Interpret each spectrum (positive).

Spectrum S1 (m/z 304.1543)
74.097:139[C4H12N+] 93.070:65[C7H9+] 121.101:137[C9H13+ loss of C8H9NO4] 131.086:55[C10H11+ loss of C7H11NO4] 150.055:143[C8H8NO2+ loss of C9H14O2] 230.118:185[C14H16NO2+ loss of C3H6O2] 258.149:493[C16H20NO2+ loss of CH2O2] 286.112:52 286.144:186[C17H20NO3+ loss of H2O] 304.154:999[precursor]
Assignment: Likely formula C17H21NO4 ([M+H]+, ion C17H22NO4+). Confidence 0.95. RT 2.5 min.

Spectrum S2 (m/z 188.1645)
57.071:83[C4H9+ loss of C6H13NO2] 58.066:30[C3H8N+ loss of C7H14O2] 76.040:35[C2H6NO2+ loss of C8H16] 86.097:304[C5H12N+ loss of C5H10O2] 100.112:217[C6H14N+ loss of C4H8O2] 132.102:202[C6H14NO2+ loss of C4H8] 142.159:367[C9H20N+ loss of CH2O2] 160.098:57 167.055:61 188.164:999[precursor]
Assignment: Likely formula C10H21NO2 ([M+H]+, ion C10H22NO2+). Class: Carboxylic acids and derivatives. Confidence 0.98. RT 2.6 min.
Candidates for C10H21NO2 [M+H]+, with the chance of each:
2-(dibutylamino)acetic acid, CCCCN(CCCC)CC(=O)O: 0.41
something else: 0.59

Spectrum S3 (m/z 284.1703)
59.050:302[C3H7O+] 87.044:34 89.060:251[C4H9O2+ loss of C7H17NO5] 117.055:999[C5H9O3+ loss of C6H17NO4] 131.070:29 133.086:142[C6H13O3+ loss of C5H13NO4] 161.082:48 224.165:28 266.101:29 267.143:41
Assignment: Likely formula C11H22O7 ([M+NH4]+, ion C11H26NO7+). Class: Carboxylic acids and derivatives. Confidence 0.98. RT 2.6 min.
Candidates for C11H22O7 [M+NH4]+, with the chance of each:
COC(=O)COCCOCCOCCOCCO: 0.19
something else: 0.81

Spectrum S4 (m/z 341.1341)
74.097:313[C4H12N+] 87.045:481[C4H7O2+] 89.060:886[C4H9O2+] 103.039:999[C4H7O3+] 131.071:122[C6H11O3+] 133.086:283[C6H13O3+] 217.086:126[C13H13O3+ loss of C2H8N2O4] 231.101:106 277.111:108 323.123:131
Assignment: Likely formula C15H17NO7 ([M+NH4]+, ion C15H21N2O7+). Confidence 0.72. RT 2.6 min.

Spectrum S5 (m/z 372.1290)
57.071:82[C4H9+] 74.097:999 103.039:202[C4H7O3+] 206.081:53[C11H12NO3+ loss of C5H10O6] 248.094:48 276.088:46[C14H14NO5+ loss of C2H8O4] 291.087:52[C15H15O6+ loss of CH7NO3] 294.097:66[C14H16NO6+ loss of C2H6O3] 336.107:47 354.119:56[C16H20NO8+ loss of H2O]
Assignment: Composition C16H22NO9+; not identified further. Confidence 0.94. RT 2.7 min.

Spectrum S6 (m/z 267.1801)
59.050:519[C3H7O+] 89.060:999[C4H9O2+ loss of C8H18O4] 124.076:81 133.086:455[C6H13O3+ loss of C6H14O3] 147.080:76 161.096:87 175.076:85 221.129:89 222.112:94 249.124:106
Assignment: Likely formula C12H26O6 ([M+H]+, ion C12H27O6+). Confidence 0.98. RT 2.8 min.

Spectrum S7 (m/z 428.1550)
57.071:113[C4H9+] 74.097:999 180.105:24 213.091:27 287.090:23 303.323:34 347.110:27 364.107:31 375.104:24 393.115:26
Assignment: Composition C19H26NO10+; not identified further. This ion alone may not settle the call. Confidence 0.91. RT 2.9 min.

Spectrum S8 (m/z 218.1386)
55.055:86[C4H7+ loss of C6H13NO4] 58.066:999[C3H8N+ loss of C7H12O4] 73.065:786[C4H9O+ loss of C6H11NO3] 98.061:35 101.060:48[C5H9O2+ loss of C5H11NO2] 118.086:931[C5H12NO2+ loss of C5H8O2] 158.082:66[C7H12NO3+ loss of C3H8O] 158.118:207[C8H16NO2+ loss of C2H4O2] 176.072:35 186.112:94[C9H16NO3+ loss of CH4O]
Assignment: Composition C10H20NO4+; not identified further. Class: Carboxylic acids and derivatives. Confidence 1.00. RT 2.9 min.

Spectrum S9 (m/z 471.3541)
57.070:112[C4H9+] 74.097:999[C4H12N+] 75.100:88 96.081:72[C6H10N+] 114.091:229[C6H12NO+] 227.175:74[C12H23N2O2+] 228.160:170[C12H22NO3+] 245.185:88 303.327:109 471.353:471[precursor]
Assignment: Likely formula C24H46N4O5 ([M+H]+, ion C24H47N4O5+). Confidence 0.93. RT 3.0 min.
Candidates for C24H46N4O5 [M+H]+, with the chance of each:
NCCCCCC(=O)NCCCCCC(=O)NCCCCCC(=O)NCCCCCC(=O)O: 0.52
something else: 0.48

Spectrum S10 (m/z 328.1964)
59.050:304[C3H7O+] 74.097:120 89.060:308[C4H9O2+] 103.039:33 103.076:31 117.055:999[C5H9O3+] 133.086:120[C6H13O3+ loss of C7H17NO5] 161.081:50[C7H13O4+ loss of C6H17NO4] 222.114:33 328.192:103
Assignment: Likely formula C13H26O8 ([M+NH4]+, ion C13H30NO8+). Class: Carboxylic acids and derivatives. Confidence 0.97. RT 3.0 min.
Candidates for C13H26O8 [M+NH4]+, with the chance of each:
COC(=O)COCCOCCOCCOCCOCCO: 0.23
something else: 0.77

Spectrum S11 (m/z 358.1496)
57.071:135[C4H9+] 74.097:999[C4H12N+] 89.060:124[C4H9O2+] 159.080:77[C11H11O+ loss of C5H13NO7] 236.091:98 248.092:75[C13H14NO4+ loss of C3H10O4] 266.105:73 277.106:130 294.097:72[C14H16NO6+ loss of C2H8O2] 322.091:81
Assignment: Composition C16H24NO8+; not identified further. This ion alone may not settle the call. Confidence 0.96. RT 3.0 min.

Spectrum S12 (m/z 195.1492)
58.066:999[C3H8N+ loss of C8H11NO] 68.050:30 69.070:33 83.086:104[C6H11+ loss of C5H8N2O] 93.070:69[C7H9+ loss of C4H10N2O] 110.097:242[C7H12N+ loss of C4H7NO] 121.065:21 135.081:34 149.096:54[C10H13O+ loss of CH6N2] 195.149:33[precursor]
Assignment: Composition C11H19N2O+; not identified further. Confidence 1.00. RT 3.0 min.

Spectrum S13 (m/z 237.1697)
57.034:47[C3H5O+ loss of C8H20O4] 59.050:999[C3H7O+ loss of C8H18O4] 103.076:143[C5H11O2+ loss of C6H14O3] 117.091:39 135.080:39 149.095:52 163.075:32 176.143:32 177.090:34 191.105:50
Assignment: Likely formula C11H24O5 ([M+H]+, ion C11H25O5+). Class: Organooxygen compounds. Confidence 0.93. RT 3.0 min.

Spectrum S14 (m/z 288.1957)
69.904:15 71.081:14 74.097:25[C4H12N+] 75.044:18 150.128:499[C10H16N+ loss of C8H10O2] 210.076:18 242.119:14 288.195:999[precursor]
Assignment: Composition C18H26NO2+; not identified further. Confidence 0.99. RT 3.1 min.

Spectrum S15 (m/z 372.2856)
74.097:279[C4H12N+] 96.081:170[C6H10N+] 114.092:962[C6H12NO+] 129.091:143[C7H13O2+] 146.118:336[C7H16NO2+] 227.175:225[C12H23N2O2+ loss of C7H15NO2] 242.175:719 259.202:462[C13H27N2O3+ loss of C6H11NO] 355.259:255 372.287:999[precursor]
Assignment: Likely formula C19H37N3O4 ([M+H]+, ion C19H38N3O4+). Class: Fatty Acyls. Confidence 0.99. RT 3.1 min.
Candidates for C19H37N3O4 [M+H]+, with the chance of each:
COC(=O)CCCCCNC(=O)CCCCCNC(=O)CCCCCN (in silico): 0.17
something else: 0.83

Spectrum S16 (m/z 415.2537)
73.065:21 74.097:156 87.045:54[C4H7O2+] 89.060:999[C4H9O2+ from *CCOCCO] 133.086:327[C6H13O3+ from *CCOCCOCCO] 177.112:41
Assignment: [M+H]+ of C18H38O10: Nonaethylene glycol, OCCOCCOCCOCCOCCOCCOCCOCCOCCO. Class: Organooxygen compounds. Confidence 0.91. RT 3.1 min.
Candidates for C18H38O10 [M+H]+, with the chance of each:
Nonaethylene glycol, OCCOCCOCCOCCOCCOCCOCCOCCOCCO: 0.91
something else: 0.09

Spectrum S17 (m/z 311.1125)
59.050:999[C3H7O+] 89.060:984[C4H9O2+] 133.086:248[C6H13O3+ loss of C9H6O4] 138.092:184 149.096:160[C10H13O+ loss of C5H6O6] 177.091:112[C11H13O2+ loss of C4H6O5] 195.122:107 205.085:107 219.101:106 266.139:178
Assignment: Likely formula C15H18O7 ([M+H]+, ion C15H19O7+). Confidence 0.97. RT 3.2 min.

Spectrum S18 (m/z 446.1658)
57.071:112[C4H9+] 74.097:999 87.044:146[C4H7O2+] 89.060:368[C4H9O2+] 103.039:430[C4H7O3+] 131.070:50[C6H11O3+] 133.086:200[C6H13O3+] 175.076:25 177.112:39 303.326:30
Assignment: Level 4: C19H28NO11+. RT 3.2 min.

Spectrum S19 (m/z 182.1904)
55.055:55[C4H7+ loss of C8H17N] 83.086:182[C6H11+ loss of C6H13N] 100.112:193[C6H14N+ loss of C6H10] 116.966:23 117.991:24 122.024:23 122.060:23 136.001:26 139.982:22 182.190:999[precursor]
Assignment: Composition C12H24N+; not identified further. Confidence 1.00. RT 3.2 min.

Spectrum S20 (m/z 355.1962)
59.050:567[C3H7O+] 74.097:773 89.060:380[C4H9O2+] 117.055:999[C5H9O3+] 159.081:190[C11H11O+ loss of C4H20O8] 189.091:228[C12H13O2+ loss of C3H18O7] 203.107:214 217.086:188 245.117:191 273.113:202
Assignment: Likely formula C15H30O9 ([M+H]+, ion C15H31O9+). Confidence 0.91. RT 3.3 min.
Candidates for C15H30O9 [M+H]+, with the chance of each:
COC(=O)COCCOCCOCCOCCOCCOCCO: 0.41
O=C(O)CCOCCOCCOCCOCCOCCOCCO: 0.06
something else: 0.53

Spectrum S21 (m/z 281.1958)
59.050:999[C3H7O+] 89.060:739[C4H9O2+ loss of C9H20O4] 103.076:81[C5H11O2+ loss of C8H18O4] 119.085:73[C9H11+ loss of C4H18O6] 147.080:110[C10H11O+ loss of C3H18O5] 161.096:148 175.075:95 189.091:78 217.086:66 219.242:67
Assignment: Likely formula C13H28O6 ([M+H]+, ion C13H29O6+). Confidence 0.98. RT 3.5 min.

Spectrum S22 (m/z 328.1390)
74.097:373[C4H12N+] 140.107:999[C8H14NO+ loss of C7H8O6] 153.018:147[C7H5O4+ loss of C8H17NO3] 171.029:135[C7H7O5+ loss of C8H15NO2] 250.107:55[C13H16NO4+ loss of C2H6O3] 254.101:60 264.122:60 293.099:58 296.113:56[C14H18NO6+ loss of CH4O] 310.132:55
Assignment: Composition C15H22NO7+; not identified further. Confidence 0.98. RT 3.5 min.

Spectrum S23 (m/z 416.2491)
57.071:85[C4H9+] 59.050:267[C3H7O+] 74.097:999 87.045:40[C4H7O2+] 89.060:308[C4H9O2+] 117.055:848[C5H9O3+] 133.086:131[C6H13O3+] 161.082:66[C7H13O4+] 217.807:74 335.111:34
Assignment: Composition C17H38NO10+; not identified further. Class: Carboxylic acids and derivatives. Confidence 0.93. RT 3.6 min.

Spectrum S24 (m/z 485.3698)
74.097:418[C4H12N+] 96.081:172[C6H10N+] 114.092:603[C6H12NO+] 146.118:154[C7H16NO2+] 209.165:174[C12H21N2O+] 227.175:195 242.175:383 259.202:207[C13H27N2O3+] 372.285:237 485.370:999[precursor]
Assignment: Likely formula C25H48N4O5 ([M+H]+, ion C25H49N4O5+). Confidence 0.98. RT 3.6 min.

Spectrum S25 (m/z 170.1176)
55.055:26[C4H7+ loss of C5H9NO2] 57.070:40[C4H9+ loss of C5H7NO2] 58.066:32[C3H8N+ loss of C6H8O2] 72.081:71[C4H10N+ loss of C5H6O2] 83.050:147[C5H7O+ loss of C4H9NO] 86.061:32[C4H8NO+ loss of C5H8O] 128.951:80 142.123:278[C8H16NO+ loss of CO] 146.961:60 170.117:999[precursor]
Assignment: Composition C9H16NO2+; not identified further. Confidence 0.99. RT 3.9 min.

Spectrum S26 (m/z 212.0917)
81.070:110[C6H9+ loss of C4H5NO4] 96.081:69[C6H10N+ loss of C4H4O4] 109.065:80[C7H9O+ loss of C3H5NO3] 124.076:625[C7H10NO+ loss of C3H4O3] 141.091:62[C8H13O2+ loss of C2HNO2] 152.071:104[C8H10NO2+ loss of C2H4O2] 152.106:41 156.102:292[C8H14NO2+ loss of C2O2] 184.097:999[C9H14NO3+ loss of CO] 212.092:419[precursor]
Assignment: Composition C10H14NO4+; not identified further. Confidence 0.99. RT 4.0 min.

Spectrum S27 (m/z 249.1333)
55.055:233[C4H7+ loss of C7H14O6] 83.050:195[C5H7O+ loss of C6H14O5] 111.044:999[C6H7O2+ loss of C5H14O4] 115.076:610[C6H11O2+ loss of C5H10O4] 129.055:234[C6H9O3+ loss of C5H12O3] 143.070:260[C7H11O3+ loss of C4H10O3] 155.070:353[C8H11O3+ loss of C3H10O3] 173.081:200[C8H13O4+ loss of C3H8O2] 187.096:227[C9H15O4+ loss of C2H6O2] 203.106:156
Assignment: Likely formula C11H20O6 ([M+H]+, ion C11H21O6+). Confidence 0.99. RT 4.0 min.

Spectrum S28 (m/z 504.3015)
57.070:112[C4H9+] 59.050:95[C3H7O+] 74.097:999 89.060:123[C4H9O2+] 117.055:293[C5H9O3+] 133.086:54[C6H13O3+] 164.904:28 219.248:96 229.862:27 417.346:28
Assignment: Composition C21H46NO12+; not identified further. Confidence 0.98. RT 4.1 min.

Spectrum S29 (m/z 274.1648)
74.097:57[C4H12N+] 83.049:33 96.081:30 111.044:98[C6H7O2+ loss of C7H17NO3] 114.092:999[C6H12NO+ loss of C7H12O4] 132.102:39 200.116:25 214.092:26 214.143:63 218.221:126
Assignment: Likely formula C13H23NO5 ([M+H]+, ion C13H24NO5+). Confidence 0.94. RT 4.1 min.
Candidates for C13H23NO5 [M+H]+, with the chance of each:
O=C(O)CCCCCNC(=O)CCCCCC(=O)O (in silico): 0.12
6-[(6-methoxy-6-oxohexyl)amino]-6-oxohexanoic acid, COC(=O)CCCCCNC(=O)CCCCC(=O)O: 0.08
NCCCCCC(=O)OC(=O)CCCCCC(=O)O (in silico): 0.03
something else: 0.77

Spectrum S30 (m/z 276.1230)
58.066:999[C3H8N+] 145.065:360[C10H9O+ loss of C5H9NO3] 163.075:585[C10H11O2+ loss of C5H7NO2] 191.071:212[C11H11O3+ loss of C4H7NO] 202.121:57 219.211:129 230.119:66[C14H16NO2+ loss of CH2O2] 248.128:54 258.113:51[C15H16NO3+ loss of H2O] 276.123:157[precursor]
Assignment: Composition C15H18NO4+; not identified further. Class: Carboxylic acids and derivatives. Confidence 1.00. RT 4.2 min.

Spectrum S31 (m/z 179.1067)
91.055:242[C7H7+ loss of C4H8O2] 93.070:153[C7H9+ loss of C4H6O2] 105.070:365[C8H9+ loss of C3H6O2] 107.086:302[C8H11+ loss of C3H4O2] 119.086:289[C9H11+ loss of C2H4O2] 133.065:179[C9H9O+ loss of C2H6O] 133.101:679[C10H13+ loss of CH2O2] 151.075:175[C9H11O2+ loss of C2H4] 161.096:292[C11H13O+ loss of H2O] 179.107:999[precursor]
Assignment: Composition C11H15O2+; not identified further. Confidence 1.00. RT 4.2 min.

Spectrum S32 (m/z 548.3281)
57.071:119[C4H9+] 59.050:124[C3H7O+] 74.097:999 89.060:293[C4H9O2+] 117.055:293[C5H9O3+] 133.086:142[C6H13O3+] 136.819:40 198.212:36 218.907:160 395.931:40
Assignment: Composition C23H50NO13+; not identified further. Confidence 0.98. RT 4.2 min.

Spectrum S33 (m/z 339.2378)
59.050:999[C3H7O+] 74.097:235 89.060:505[C4H9O2+] 103.076:96[C5H11O2+] 117.091:84[C6H13O2+] 173.096:75 187.112:87 201.090:67 215.107:75 261.112:70
Assignment: Likely formula C16H34O7 ([M+H]+, ion C16H35O7+). Class: Organooxygen compounds. Confidence 0.93. RT 4.3 min.

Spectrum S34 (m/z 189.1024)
79.055:82[C6H7+ loss of C5H6N2O] 91.055:103[C7H7+ loss of C4H6N2O] 105.071:123[C8H9+ loss of C3H4N2O] 119.086:736[C9H11+ loss of C2H2N2O] 143.086:107 145.101:76 161.096:136 162.092:411[C10H12NO+ loss of HCN] 172.076:571[C11H10NO+ loss of NH3] 189.102:999[precursor]
Assignment: Composition C11H13N2O+; not identified further. Confidence 0.95. RT 4.4 min.

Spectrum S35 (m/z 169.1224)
71.050:888[C4H7O+ loss of C6H10O] 81.070:331[C6H9+ loss of C4H8O2] 85.065:769[C5H9O+ loss of C5H8O] 93.070:852[C7H9+ loss of C3H8O2] 107.086:681[C8H11+ loss of C2H6O2] 109.065:255[C7H9O+ loss of C3H8O] 133.101:934[C10H13+ loss of 2 H2O] 137.060:630 151.112:999[C10H15O+ loss of H2O] 169.123:396[precursor]
Assignment: The ion is best explained as C10H17O2+. RT 4.4 min.

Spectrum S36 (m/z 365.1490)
98.985:999[H4O4P+] 127.016:760[C2H8O4P+] 155.047:613[C4H12O4P+] 183.078:491[C6H16O4P+ loss of C6H15O4P]
Assignment: Composition C12H31O8P2+; not identified further. Class: Organic phosphoric acids and derivatives. Confidence 1.00. RT 4.5 min.
Candidates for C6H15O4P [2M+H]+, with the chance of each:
Triethyl phosphate, CCOP(=O)(OCC)OCC: 0.30
something else: 0.70

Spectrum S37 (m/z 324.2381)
57.034:117[C3H5O+] 59.050:999[C3H7O+] 74.097:119 97.065:87[C6H9O+] 115.076:373[C6H11O2+] 117.091:132[C6H13O2+] 246.114:30 260.133:26 264.124:34 306.135:40
Assignment: Likely formula C15H30O6 ([M+NH4]+, ion C15H34NO6+). Confidence 0.95. RT 4.7 min.

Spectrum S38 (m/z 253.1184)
105.070:69[C8H9+ loss of C4H8N2O4] 119.086:74[C9H11+ loss of C3H6N2O4] 147.080:82[C10H11O+ loss of C2H6N2O3] 161.071:456[C9H9N2O+ loss of C3H8O3] 175.076:77[C11H11O2+ loss of CH6N2O2] 193.101:164 194.105:209[C10H14N2O2+•] 217.896:143 221.094:179 253.119:999[precursor]
Assignment: Likely formula C12H16N2O4 ([M+H]+, ion C12H17N2O4+). Confidence 0.93. RT 4.9 min.
Candidates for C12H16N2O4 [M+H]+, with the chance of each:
methyl 3-[5-(3-methoxy-3-oxopropyl)pyrazin-2-yl]propanoate, COC(=O)CCc1cnc(CCC(=O)OC)cn1: 0.11
something else: 0.89

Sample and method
Source given for the study: environmental samples
MS platform: Q Exactive
Setting: CTD cast seawater
Material: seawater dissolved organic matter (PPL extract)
Method: LC-MS/MS positive mode, Q Exactive
Data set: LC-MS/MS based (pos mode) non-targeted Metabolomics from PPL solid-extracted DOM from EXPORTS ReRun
